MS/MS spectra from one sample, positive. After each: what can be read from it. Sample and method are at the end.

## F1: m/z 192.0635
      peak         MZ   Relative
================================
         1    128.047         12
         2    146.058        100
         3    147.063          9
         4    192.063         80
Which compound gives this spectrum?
Likely formula C10H9NO3 ([M+H]+, ion C10H10NO3+). It comes off at 2.4 min.
Peak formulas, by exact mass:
  192.063: C10H10NO3+ (precursor)
  146.058: C9H8NO+ loss of CH2O2
Candidates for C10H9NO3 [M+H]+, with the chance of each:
  (2-oxo-2,3-dihydro-1H-indol-3-yl)acetic acid, O=C(O)CC1C(O)=Nc2ccccc21 (0.22)
  3-oxo-2,4-dihydro-1H-quinoline-2-carboxylic acid, O=C(O)C1Nc2ccccc2CC1=O (0.06)
  2-oxo-1,2,3,4-tetrahydroquinoline-4-carboxylic acid, O=C(O)C1CC(O)=Nc2ccccc21 (0.03)
  5-hydroxyindole-3-acetic acid, O=C(O)Cc1c[nH]c2ccc(O)cc12 (0.03)
  not listed (0.66)

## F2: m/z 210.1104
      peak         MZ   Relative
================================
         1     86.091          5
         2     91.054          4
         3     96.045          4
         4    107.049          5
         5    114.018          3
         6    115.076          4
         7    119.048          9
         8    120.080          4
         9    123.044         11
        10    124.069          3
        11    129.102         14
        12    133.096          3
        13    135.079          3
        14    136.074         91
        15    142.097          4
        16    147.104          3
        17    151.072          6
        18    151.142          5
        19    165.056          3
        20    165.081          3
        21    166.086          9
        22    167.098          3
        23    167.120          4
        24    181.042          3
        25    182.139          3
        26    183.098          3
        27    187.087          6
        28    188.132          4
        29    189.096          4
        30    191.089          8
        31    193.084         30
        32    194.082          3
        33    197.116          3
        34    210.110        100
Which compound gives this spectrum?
Likely formula C11H15NO3 ([M+H]+, ion C11H16NO3+). Class: Carboxylic acids and derivatives. It comes off at 2.0 min.
Peak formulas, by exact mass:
  210.110: C11H16NO3+ (precursor)
  193.084: C11H13O3+ loss of NH3
  166.086: C9H12NO2+ loss of C2H4O
  136.074: C8H10NO+ loss of C3H6O2
  123.044: C7H7O2+ loss of C4H9NO
  120.080: C8H10N+ loss of C3H6O3
  119.048: C8H7O+ loss of C3H9NO2
  115.076: C6H11O2+ loss of C5H5NO
  107.049: C7H7O+
  91.054: C7H7+
Candidates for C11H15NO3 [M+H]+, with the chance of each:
  Tyrosine ethyl ester, CCOC(=O)C(N)Cc1ccc(O)cc1 (0.26)
  not listed (0.74)

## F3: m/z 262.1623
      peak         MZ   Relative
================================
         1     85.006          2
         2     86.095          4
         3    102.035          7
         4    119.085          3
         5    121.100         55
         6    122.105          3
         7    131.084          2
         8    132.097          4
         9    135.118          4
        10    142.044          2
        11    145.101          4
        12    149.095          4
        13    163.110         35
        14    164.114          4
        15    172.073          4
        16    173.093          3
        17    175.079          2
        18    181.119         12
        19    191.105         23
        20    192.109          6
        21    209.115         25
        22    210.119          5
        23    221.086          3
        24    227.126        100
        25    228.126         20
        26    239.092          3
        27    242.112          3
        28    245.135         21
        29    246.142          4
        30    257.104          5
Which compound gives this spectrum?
Likely formula C12H20O5 ([M+NH4]+, ion C12H24NO5+). It comes off at 2.6 min.
Peak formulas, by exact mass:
  245.135: C12H21O5+ loss of NH3
  227.126: C12H19O4+ loss of H2O + NH3
  209.115: C12H17O3+ loss of 2 H2O + NH3
  191.105: C12H15O2+ loss of H9NO3
  181.119: C11H17O2+ loss of CH7NO3
  163.110: C11H15O+ loss of CH9NO4
  145.101: C11H13+
  121.100: C9H13+

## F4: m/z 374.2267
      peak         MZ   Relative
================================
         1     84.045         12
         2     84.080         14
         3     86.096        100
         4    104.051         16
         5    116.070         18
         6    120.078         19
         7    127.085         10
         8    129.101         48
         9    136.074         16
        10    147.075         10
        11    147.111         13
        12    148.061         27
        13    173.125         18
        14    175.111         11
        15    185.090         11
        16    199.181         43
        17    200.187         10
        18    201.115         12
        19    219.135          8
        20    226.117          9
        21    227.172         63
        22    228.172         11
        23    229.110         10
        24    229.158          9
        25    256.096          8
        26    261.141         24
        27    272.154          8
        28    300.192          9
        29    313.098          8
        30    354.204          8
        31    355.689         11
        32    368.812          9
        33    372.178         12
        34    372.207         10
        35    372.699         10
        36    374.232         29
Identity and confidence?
Likely formula C17H31N3O6 ([M+H]+, ion C17H32N3O6+). It comes off at 2.1 min.
Peak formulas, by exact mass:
  261.141: C11H21N2O5+
  229.158: C16H21O+
  228.172: C16H22N+
  227.172: C12H23N2O2+
  226.117: C10H16N3O3+
  219.135: C14H19O2+
  185.090: C8H13N2O3+
  175.111: C12H15O+
  147.111: C6H15N2O2+
  147.075: C5H11N2O3+
  136.074: C8H10NO+
  129.101: C6H13N2O+
  127.085: C6H11N2O+
  116.070: C5H10NO2+
  86.096: C5H12N+
  84.080: C5H10N+
  84.045: C4H6NO+
Candidates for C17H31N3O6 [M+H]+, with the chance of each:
  Leu-Leu-Glu, CC(C)CC(N)C(=O)NC(CC(C)C)C(=O)NC(CCC(=O)O)C(=O)O (0.09)
  Ile-Ile-Glu, CCC(C)C(N)C(=O)NC(C(=O)NC(CCC(=O)O)C(=O)O)C(C)CC (0.05)
  Leu-Ile-Glu, CCC(C)C(NC(=O)C(N)CC(C)C)C(=O)NC(CCC(=O)O)C(=O)O (0.04)
  Ile-Leu-Glu, CCC(C)C(N)C(=O)NC(CC(C)C)C(=O)NC(CCC(=O)O)C(=O)O (0.04)
  not listed (0.78)

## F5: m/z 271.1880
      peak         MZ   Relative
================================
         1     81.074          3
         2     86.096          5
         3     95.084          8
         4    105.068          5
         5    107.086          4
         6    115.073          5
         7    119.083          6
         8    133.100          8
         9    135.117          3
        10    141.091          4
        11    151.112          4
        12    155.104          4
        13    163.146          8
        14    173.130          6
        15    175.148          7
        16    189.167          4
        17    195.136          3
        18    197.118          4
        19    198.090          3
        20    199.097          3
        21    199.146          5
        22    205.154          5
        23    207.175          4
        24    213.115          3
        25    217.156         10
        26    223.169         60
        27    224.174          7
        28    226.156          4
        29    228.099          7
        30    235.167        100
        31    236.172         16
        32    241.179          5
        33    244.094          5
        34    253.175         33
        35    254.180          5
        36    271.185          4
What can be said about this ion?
Likely formula C15H26O4 ([M+H]+, ion C15H27O4+). It comes off at 2.6 min.
Peak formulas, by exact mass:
  271.185: C15H27O4+ (precursor)
  253.175: C15H25O3+ loss of H2O
  241.179: C14H25O3+ loss of CH2O
  235.167: C15H23O2+ loss of 2 H2O
  223.169: C14H23O2+ loss of CH4O2
  217.156: C15H21O+ loss of 3 H2O
  199.146: C15H19+ loss of H8O4
  175.148: C13H19+ loss of C2H8O4
  173.130: C13H17+ loss of C2H10O4
  163.146: C12H19+
  141.091: C8H13O2+
  133.100: C10H13+
  115.073: C6H11O2+
  107.086: C8H11+
  105.068: C8H9+
  95.084: C7H11+

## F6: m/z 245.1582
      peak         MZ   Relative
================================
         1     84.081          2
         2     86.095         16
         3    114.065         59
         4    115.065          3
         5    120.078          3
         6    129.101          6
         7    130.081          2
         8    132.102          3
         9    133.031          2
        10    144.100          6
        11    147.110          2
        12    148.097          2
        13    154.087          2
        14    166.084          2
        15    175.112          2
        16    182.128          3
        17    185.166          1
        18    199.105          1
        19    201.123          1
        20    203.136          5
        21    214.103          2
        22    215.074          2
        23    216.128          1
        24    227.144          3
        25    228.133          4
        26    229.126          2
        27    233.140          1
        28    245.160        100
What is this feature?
Likely formula C10H20N4O3 ([M+H]+, ion C10H21N4O3+). Class: Carboxylic acids and derivatives. It comes off at 2.0 min.
Peak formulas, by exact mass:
  245.160: C10H21N4O3+ (precursor)
  228.133: C10H18N3O3+ loss of NH3
  203.136: C9H19N2O3+ loss of CH2N2
  182.128: C9H16N3O+ loss of CH5NO2
  144.100: C7H14NO2+
  132.102: C6H14NO2+
  129.101: C6H13N2O+
  114.065: C4H8N3O+
  86.095: C5H12N+
Candidates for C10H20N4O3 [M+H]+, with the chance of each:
  CCC(C)C(NC(=O)CN(C)C(=N)N)C(=O)O (0.07)
  CC(C)CC(NC(=O)CN(C)C(=N)N)C(=O)O (0.05)
  not listed (0.88)

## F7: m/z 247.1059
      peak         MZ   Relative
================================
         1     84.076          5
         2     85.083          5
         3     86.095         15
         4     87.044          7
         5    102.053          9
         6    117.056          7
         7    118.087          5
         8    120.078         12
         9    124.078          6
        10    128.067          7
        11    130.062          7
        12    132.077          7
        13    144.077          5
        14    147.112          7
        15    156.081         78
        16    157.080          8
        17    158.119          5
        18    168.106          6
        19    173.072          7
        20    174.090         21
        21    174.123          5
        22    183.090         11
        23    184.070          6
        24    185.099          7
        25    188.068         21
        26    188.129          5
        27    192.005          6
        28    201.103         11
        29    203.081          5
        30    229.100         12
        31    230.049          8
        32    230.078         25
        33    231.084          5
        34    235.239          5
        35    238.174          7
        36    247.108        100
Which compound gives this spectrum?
Likely formula C13H14N2O3 ([M+H]+, ion C13H15N2O3+). It comes off at 2.1 min.
Peak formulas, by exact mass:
  247.108: C13H15N2O3+ (precursor)
  230.078: C13H12NO3+ loss of NH3
  203.081: C11H11N2O2+ loss of C2H4O
  188.068: C11H10NO2+ loss of C2H5NO
  183.090: C12H11N2+ loss of CH2O2 + H2O
  174.090: C11H12NO+ loss of C2H3NO2
  156.081: C11H10N+ loss of C2H5NO3
  120.078: C8H10N+
  102.053: C4H8NO2+
  87.044: C4H7O2+

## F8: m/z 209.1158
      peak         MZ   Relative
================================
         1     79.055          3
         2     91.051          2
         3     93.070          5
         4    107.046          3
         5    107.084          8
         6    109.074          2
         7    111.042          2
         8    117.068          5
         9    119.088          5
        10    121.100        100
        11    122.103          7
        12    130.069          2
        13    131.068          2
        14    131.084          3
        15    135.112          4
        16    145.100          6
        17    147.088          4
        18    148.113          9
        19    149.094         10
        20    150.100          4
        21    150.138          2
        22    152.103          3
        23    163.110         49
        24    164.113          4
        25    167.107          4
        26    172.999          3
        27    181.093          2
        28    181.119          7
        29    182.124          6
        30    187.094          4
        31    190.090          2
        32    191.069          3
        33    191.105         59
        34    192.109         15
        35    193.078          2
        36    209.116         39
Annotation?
The ion is C12H17O3+. Possibly an in-source product of F3. It comes off at 2.6 min.
Peak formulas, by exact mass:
  209.116: C12H17O3+ (precursor)
  191.105: C12H15O2+ loss of H2O
  163.110: C11H15O+ loss of CH2O2
  149.094: C10H13O+ loss of C2H4O2
  145.100: C11H13+ loss of CH2O2 + H2O
  121.100: C9H13+ loss of C3H4O3
  117.068: C9H9+ loss of C3H8O3
  107.084: C8H11+
  93.070: C7H9+

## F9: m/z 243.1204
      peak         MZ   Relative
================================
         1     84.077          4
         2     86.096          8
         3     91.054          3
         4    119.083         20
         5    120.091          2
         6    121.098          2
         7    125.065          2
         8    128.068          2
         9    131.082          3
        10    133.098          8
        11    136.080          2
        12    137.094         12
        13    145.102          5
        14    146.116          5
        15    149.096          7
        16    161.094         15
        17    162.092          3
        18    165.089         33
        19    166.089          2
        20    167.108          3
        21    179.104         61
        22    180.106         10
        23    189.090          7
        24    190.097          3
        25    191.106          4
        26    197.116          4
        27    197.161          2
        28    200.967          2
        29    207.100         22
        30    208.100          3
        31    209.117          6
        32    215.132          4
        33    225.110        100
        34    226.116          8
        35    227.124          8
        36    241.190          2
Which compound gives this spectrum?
Likely formula C12H18O5 ([M+H]+, ion C12H19O5+). It comes off at 2.7 min.
Peak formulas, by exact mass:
  225.110: C12H17O4+ loss of H2O
  207.100: C12H15O3+ loss of 2 H2O
  189.090: C12H13O2+ loss of 3 H2O
  179.104: C11H15O2+ loss of CH2O2 + H2O
  165.089: C10H13O2+ loss of C2H6O3
  161.094: C11H13O+ loss of CH6O4
  149.096: C10H13O+ loss of C2H6O4
  137.094: C9H13O+
Candidates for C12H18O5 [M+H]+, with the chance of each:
  O=C(O)CCC12CCCCC1(O)OC(=O)CC2 (0.10)
  O=C(O)CCC1(CCC(=O)O)CCCCC1=O (0.09)
  O=C(O)CCCCC1C(=O)CCC1CC(=O)O (in silico) (0.07)
  CC1CCC(CC(=O)O)C(CCC(=O)O)C1=O (0.05)
  3-[3-(2-carboxyethyl)-2-oxocyclohexyl]propanoic acid, O=C(O)CCC1CCCC(CCC(=O)O)C1=O (0.04)
  not listed (0.65)

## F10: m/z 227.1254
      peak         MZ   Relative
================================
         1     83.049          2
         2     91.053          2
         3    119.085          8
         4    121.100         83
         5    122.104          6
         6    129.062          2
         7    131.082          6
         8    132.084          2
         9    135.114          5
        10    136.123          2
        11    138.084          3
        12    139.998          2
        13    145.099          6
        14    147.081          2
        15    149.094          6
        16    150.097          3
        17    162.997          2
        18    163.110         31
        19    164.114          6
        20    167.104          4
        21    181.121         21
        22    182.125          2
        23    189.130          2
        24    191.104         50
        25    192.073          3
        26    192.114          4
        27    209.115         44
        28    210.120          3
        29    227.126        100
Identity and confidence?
The ion is C12H19O4+. It comes off at 2.6 min.
Peak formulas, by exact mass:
  227.126: C12H19O4+ (precursor)
  209.115: C12H17O3+ loss of H2O
  191.104: C12H15O2+ loss of 2 H2O
  181.121: C11H17O2+ loss of CH2O2
  167.104: C10H15O2+ loss of C2H4O2
  163.110: C11H15O+ loss of CH2O2 + H2O
  149.094: C10H13O+ loss of C2H6O3
  145.099: C11H13+ loss of CH6O4
  135.114: C10H15+ loss of C2H4O4
  121.100: C9H13+
  119.085: C9H11+

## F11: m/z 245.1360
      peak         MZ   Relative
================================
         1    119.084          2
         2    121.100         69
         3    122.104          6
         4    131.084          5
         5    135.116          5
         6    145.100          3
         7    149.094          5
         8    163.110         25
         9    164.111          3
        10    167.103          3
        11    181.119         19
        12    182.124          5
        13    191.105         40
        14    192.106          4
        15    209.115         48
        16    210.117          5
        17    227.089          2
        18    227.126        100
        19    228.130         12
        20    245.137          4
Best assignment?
The ion is C12H21O5+. It comes off at 2.6 min.
Peak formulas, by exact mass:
  245.137: C12H21O5+ (precursor)
  227.126: C12H19O4+ loss of H2O
  209.115: C12H17O3+ loss of 2 H2O
  191.105: C12H15O2+ loss of 3 H2O
  163.110: C11H15O+ loss of CH6O4
  149.094: C10H13O+ loss of C2H8O4
  135.116: C10H15+
  131.084: C10H11+
  121.100: C9H13+

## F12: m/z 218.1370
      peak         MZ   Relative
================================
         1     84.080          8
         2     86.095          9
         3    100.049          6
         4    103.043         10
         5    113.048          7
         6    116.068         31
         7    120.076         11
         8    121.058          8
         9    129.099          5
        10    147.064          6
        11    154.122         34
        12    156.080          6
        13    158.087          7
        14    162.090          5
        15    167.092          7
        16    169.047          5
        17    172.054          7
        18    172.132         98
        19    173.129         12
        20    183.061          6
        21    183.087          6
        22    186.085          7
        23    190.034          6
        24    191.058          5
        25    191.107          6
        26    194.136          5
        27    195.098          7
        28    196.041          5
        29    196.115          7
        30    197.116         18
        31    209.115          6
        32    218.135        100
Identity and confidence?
The ion is C10H20NO4+. Class: Carboxylic acids and derivatives. It comes off at 2.0 min.
Peak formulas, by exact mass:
  218.135: C10H20NO4+ (precursor)
  172.132: C9H18NO2+ loss of CH2O2
  154.122: C9H16NO+ loss of CH2O2 + H2O
  147.064: C6H11O4+ loss of C4H9N
  86.095: C5H12N+
  84.080: C5H10N+

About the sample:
Organism or sample type: Mus musculus
Acquired on: maXis
Preparation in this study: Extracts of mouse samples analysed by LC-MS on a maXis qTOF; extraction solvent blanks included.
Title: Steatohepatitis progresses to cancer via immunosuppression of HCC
